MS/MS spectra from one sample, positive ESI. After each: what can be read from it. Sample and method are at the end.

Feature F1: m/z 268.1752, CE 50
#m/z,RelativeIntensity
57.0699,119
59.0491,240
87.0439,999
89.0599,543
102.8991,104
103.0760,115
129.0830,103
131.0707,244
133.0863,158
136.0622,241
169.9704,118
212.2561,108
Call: C11H26NO6+; most likely C11H22O6 as [M+NH4]+. No structure assigned. Retention time: 55 s.
Peak formulas, by exact mass: 57.0699 = C4H9+; 59.0491 = C3H7O+; 87.0439 = C4H7O2+; 89.0599 = C4H9O2+; 103.0760 = C5H11O2+; 131.0707 = C6H11O3+; 133.0863 = C6H13O3+
Possible structures for C11H22O6 [M+NH4]+ (probability): COCCOCCOCCOCCOCC=O (0.33); methyl 3-[2-[2-(2-methoxyethoxy)ethoxy]ethoxy]propanoate, COCCOCCOCCOCCC(=O)OC (0.06); none of these (0.61)

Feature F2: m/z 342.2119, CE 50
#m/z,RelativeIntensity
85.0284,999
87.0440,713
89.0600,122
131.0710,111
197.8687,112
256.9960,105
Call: C14H32NO8+; most likely C14H28O8 as [M+NH4]+. No structure assigned. Retention time: 55 s.
Peak formulas, by exact mass: 85.0284 = C4H5O2+; 87.0440 = C4H7O2+; 89.0600 = C4H9O2+; 131.0710 = C6H11O3+
Possible structures for C14H28O8 [M+NH4]+ (probability): formylmethyl hexaethylene glycol, O=CCOCCOCCOCCOCCOCCOCCO (0.29); none of these (0.71)

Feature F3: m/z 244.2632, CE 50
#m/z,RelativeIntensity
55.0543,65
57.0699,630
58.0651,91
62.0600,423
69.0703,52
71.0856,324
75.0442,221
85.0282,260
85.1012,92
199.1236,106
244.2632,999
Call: C15H34NO+; most likely C15H33NO as [M+H]+. No structure assigned. Retention time: 56 s.
Peak formulas, by exact mass: 55.0543 = C4H7+; 57.0699 = C4H9+; 58.0651 = C3H8N+; 62.0600 = C2H8NO+; 69.0703 = C5H9+; 71.0856 = C5H11+; 85.1012 = C6H13+; 244.2632 = C15H34NO+ precursor
Possible structures for C15H33NO [M+H]+ (probability): 2-(tridecan-2-ylamino)ethanol, CCCCCCCCCCCC(C)NCCO (0.15); none of these (0.85)

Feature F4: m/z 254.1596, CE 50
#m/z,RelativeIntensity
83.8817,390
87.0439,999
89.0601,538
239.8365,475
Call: Ion formula C10H24NO6+; adduct and structure open. Retention time: 56 s.
Peak formulas, by exact mass: 87.0439 = C4H7O2+; 89.0601 = C4H9O2+

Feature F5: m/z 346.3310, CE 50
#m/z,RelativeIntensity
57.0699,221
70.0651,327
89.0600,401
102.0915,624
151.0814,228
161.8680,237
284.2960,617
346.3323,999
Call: Ion formula C20H44NO3+; adduct and structure open. Retention time: 56 s.
Peak formulas, by exact mass: 57.0699 = C4H9+; 70.0651 = C4H8N+; 102.0915 = C5H12NO+; 346.3323 = C20H44NO3+ precursor
Possible structures for C20H43NO3 [M+H]+ (probability): 2-[2-(2-hydroxyethoxy)ethyl-tetradecylamino]ethanol, CCCCCCCCCCCCCCN(CCO)CCOCCO (0.20); none of these (0.80)

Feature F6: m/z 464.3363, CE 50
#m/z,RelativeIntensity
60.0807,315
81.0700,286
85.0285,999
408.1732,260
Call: Ion formula C27H46NO5+; adduct and structure open. Retention time: 56 s.
Peak formulas, by exact mass: 60.0807 = C3H10N+; 81.0700 = C6H9+; 85.0285 = C4H5O2+

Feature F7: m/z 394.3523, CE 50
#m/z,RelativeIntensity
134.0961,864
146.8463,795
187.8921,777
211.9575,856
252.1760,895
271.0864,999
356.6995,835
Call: Unknown. Retention time: 72 s.

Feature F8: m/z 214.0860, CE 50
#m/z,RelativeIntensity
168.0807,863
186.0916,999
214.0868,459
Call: C13H12NO2+; most likely C13H11NO2 as [M+H]+. No structure assigned. Retention time: 92 s.
Peak formulas, by exact mass: 168.0807 = C12H10N+; 186.0916 = C12H12NO+; 214.0868 = C13H12NO2+ precursor
Possible structures for C13H11NO2 [M+H]+ (probability): 5-benzylpyridine-2-carboxylic acid, O=C(O)c1ccc(Cc2ccccc2)cn1 (0.12); none of these (0.88)

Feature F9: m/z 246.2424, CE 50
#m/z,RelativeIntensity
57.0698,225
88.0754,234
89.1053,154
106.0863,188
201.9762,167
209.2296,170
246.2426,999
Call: Ion formula C14H32NO2+; adduct and structure open. Retention time: 93 s.
Peak formulas, by exact mass: 57.0698 = C4H9+; 88.0754 = C4H10NO+; 106.0863 = C4H12NO2+; 246.2426 = C14H32NO2+ precursor
Possible structures (probability): 2-[decyl(2-hydroxyethyl)amino]ethanol, CCCCCCCCCCN(CCO)CCO as [M+H]+ (0.27); Myristic acid, CCCCCCCCCCCCCC(=O)O as [M+NH4]+ (0.15); Methyl tridecanoate, CCCCCCCCCCCCC(=O)OC as [M+NH4]+ (0.04); none of these (0.54)

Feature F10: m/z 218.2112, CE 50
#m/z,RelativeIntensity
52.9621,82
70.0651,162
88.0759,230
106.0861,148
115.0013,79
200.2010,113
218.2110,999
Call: Ion formula C12H28NO2+; adduct and structure open. Retention time: 96 s.
Peak formulas, by exact mass: 200.2010 = C12H26NO+; 218.2110 = C12H28NO2+ precursor

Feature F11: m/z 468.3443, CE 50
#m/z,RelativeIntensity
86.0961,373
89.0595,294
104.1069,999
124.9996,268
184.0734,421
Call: Ion formula C23H51NO6P+; adduct and structure open. Likely class: Glycerophospholipids. May be an in-source fragment. Retention time: 98 s.
Peak formulas, by exact mass: 86.0961 = C5H12N+; 104.1069 = C5H14NO+; 124.9996 = C2H6O4P+; 184.0734 = C5H15NO4P+

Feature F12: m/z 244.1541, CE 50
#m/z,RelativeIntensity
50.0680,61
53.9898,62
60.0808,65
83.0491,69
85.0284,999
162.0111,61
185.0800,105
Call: CAR 5:1, C12H21NO4, [M+H]+; acylcarnitine by its class-specific fragments. Retention time: 126 s.
Peak formulas, by exact mass: 60.0808 = C3H10N+; 83.0491 = C5H7O+; 85.0284 = C4H5O2+; 185.0800 = C9H13O4+

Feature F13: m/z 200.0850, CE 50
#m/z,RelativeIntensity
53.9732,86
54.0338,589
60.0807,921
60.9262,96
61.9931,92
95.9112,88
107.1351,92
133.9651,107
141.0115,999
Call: Best ion formula, uncertain: C8H14N3OS+. Retention time: 176 s.
Peak formulas, by exact mass: 54.0338 = C3H4N+; 60.0807 = C3H10N+; 141.0115 = C5H5N2OS+

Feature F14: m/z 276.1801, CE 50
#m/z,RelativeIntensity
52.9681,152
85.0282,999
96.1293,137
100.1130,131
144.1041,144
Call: Ion formula C13H26NO5+; adduct and structure open. Retention time: 193 s.
Peak formulas, by exact mass: 85.0282 = C4H5O2+; 100.1130 = C6H14N+

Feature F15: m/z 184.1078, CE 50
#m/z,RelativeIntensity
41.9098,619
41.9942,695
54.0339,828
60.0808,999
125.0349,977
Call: Ion formula C8H14N3O2+; adduct and structure open. Retention time: 274 s.
Peak formulas, by exact mass: 54.0339 = C3H4N+; 60.0808 = C3H10N+; 125.0349 = C5H5N2O2+
Possible structures for C8H13N3O2 [M+H]+ (probability): 5-[[ethyl(methyl)amino]methyl]-1H-pyrimidine-2,4-dione, CCN(C)Cc1c[nH]c(=O)[nH]c1=O (0.10); none of these (0.90)

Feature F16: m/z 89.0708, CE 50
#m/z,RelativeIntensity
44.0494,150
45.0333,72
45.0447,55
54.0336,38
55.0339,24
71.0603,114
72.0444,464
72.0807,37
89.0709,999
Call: Ion formula C3H9N2O+; adduct and structure open. Retention time: 312 s.
Peak formulas, by exact mass: 44.0494 = C2H6N+; 45.0333 = C2H5O+; 54.0336 = C3H4N+; 71.0603 = C3H7N2+; 72.0444 = C3H6NO+; 89.0709 = C3H9N2O+ precursor

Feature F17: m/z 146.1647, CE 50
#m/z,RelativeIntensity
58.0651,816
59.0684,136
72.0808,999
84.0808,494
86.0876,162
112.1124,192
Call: C7H20N3+; most likely C7H19N3 as [M+H]+. No structure assigned. Retention time: 348 s.
Peak formulas, by exact mass: 58.0651 = C3H8N+; 72.0808 = C4H10N+
Possible structures for C7H19N3 [M+H]+ (probability): spermidine, NCCCCNCCCN (0.30); none of these (0.70)

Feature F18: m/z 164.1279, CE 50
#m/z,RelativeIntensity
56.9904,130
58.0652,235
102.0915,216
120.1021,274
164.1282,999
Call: C7H18NO3+; most likely C7H17NO3 as [M+H]+. No structure assigned. Retention time: 360 s.
Peak formulas, by exact mass: 58.0652 = C3H8N+; 102.0915 = C5H12NO+; 120.1021 = C5H14NO2+; 164.1282 = C7H18NO3+ precursor
Possible structures for C7H18NO3 [M]+ (probability): tris(2-hydroxyethyl)-methylazanium, C[N+](CCO)(CCO)CCO (0.12); none of these (0.88)

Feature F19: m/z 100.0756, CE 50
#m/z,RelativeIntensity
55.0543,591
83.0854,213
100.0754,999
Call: Ion formula C5H10NO+; adduct and structure open. Retention time: 422 s.
Peak formulas, by exact mass: 55.0543 = C4H7+; 100.0754 = C5H10NO+ precursor

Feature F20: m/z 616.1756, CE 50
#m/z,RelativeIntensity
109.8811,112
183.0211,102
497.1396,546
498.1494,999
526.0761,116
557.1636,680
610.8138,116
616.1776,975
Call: Unassigned. Retention time: 446 s.

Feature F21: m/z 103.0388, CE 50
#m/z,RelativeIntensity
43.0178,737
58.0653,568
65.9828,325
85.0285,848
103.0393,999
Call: Ion formula C4H7O3+; adduct and structure open. May be an in-source fragment. Retention time: 449 s.
Peak formulas, by exact mass: 43.0178 = C2H3O+; 85.0285 = C4H5O2+; 103.0393 = C4H7O3+ precursor

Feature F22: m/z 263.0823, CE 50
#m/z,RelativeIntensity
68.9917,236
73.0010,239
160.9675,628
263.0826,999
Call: Ion formula C8H20KN2O3S+; adduct and structure open. Likely class: Organic sulfonic acids and derivatives. Another ion of the same compound would help confirm this. Retention time: 491 s.
Peak formulas, by exact mass: 160.9675 = C3H6KO3S+; 263.0826 = C8H20KN2O3S+ precursor

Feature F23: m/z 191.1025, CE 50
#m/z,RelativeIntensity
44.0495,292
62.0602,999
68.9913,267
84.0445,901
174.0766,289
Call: C7H15N2O4+; most likely C7H14N2O4 as [M+H]+. No structure assigned. Retention time: 581 s.
Peak formulas, by exact mass: 44.0495 = C2H6N+; 62.0602 = C2H8NO+; 84.0445 = C4H6NO+; 174.0766 = C7H12NO4+
Possible structures for C7H14N2O4 [M+H]+ (probability): 2-amino-5-(1-hydroxyethylamino)-5-oxopentanoic acid, CC(O)NC(=O)CCC(N)C(=O)O (0.40); n5-(2-hydroxyethyl)-l-glutamine, NC(CCC(=O)NCCO)C(=O)O (0.06); none of these (0.54)

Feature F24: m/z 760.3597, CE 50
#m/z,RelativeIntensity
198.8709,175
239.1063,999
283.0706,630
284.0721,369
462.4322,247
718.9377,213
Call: Not annotated. Retention time: 584 s.

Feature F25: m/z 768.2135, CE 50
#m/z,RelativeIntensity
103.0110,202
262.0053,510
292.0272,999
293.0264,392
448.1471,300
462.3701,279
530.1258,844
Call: Not annotated. Retention time: 586 s.

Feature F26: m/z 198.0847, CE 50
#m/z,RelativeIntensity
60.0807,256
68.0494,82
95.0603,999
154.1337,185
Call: Ion formula C6H13N3NaO3+; adduct and structure open. Another ion of the same compound would help confirm this. Retention time: 658 s.
Peak formulas, by exact mass: 60.0807 = C3H10N+; 68.0494 = C4H6N+; 95.0603 = C5H7N2+

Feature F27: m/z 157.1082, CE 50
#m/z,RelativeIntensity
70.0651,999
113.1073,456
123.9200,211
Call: Ion formula C6H13N4O+; adduct and structure open. Retention time: 786 s.
Peak formulas, by exact mass: 70.0651 = C4H8N+
Possible structures for C6H14N4O2 [M+H-H2O]+ (probability): Arginine, NC(N)=NCCCC(N)C(=O)O (0.11); none of these (0.89)

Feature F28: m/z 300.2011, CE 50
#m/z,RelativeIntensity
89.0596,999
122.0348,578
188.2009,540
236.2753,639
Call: Ion formula C12H30NO7+; adduct and structure open. Another ion of the same compound would help confirm this. Retention time: 1153 s.
Peak formulas, by exact mass: 89.0596 = C4H9O2+; 188.2009 = C11H26NO+

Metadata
Sample origin: Homo sapiens (uninfected)
Mass spectrometer: Thermo Orbitrap Exploris 240
Run details: material: red blood cells; treatment: vehicle (DMSO); health: uninfected; time: 8 h; chromatography: HILIC; Atlantis Premier BEH Z-HILIC (100 x 2.1mm, 1.7um)
Project: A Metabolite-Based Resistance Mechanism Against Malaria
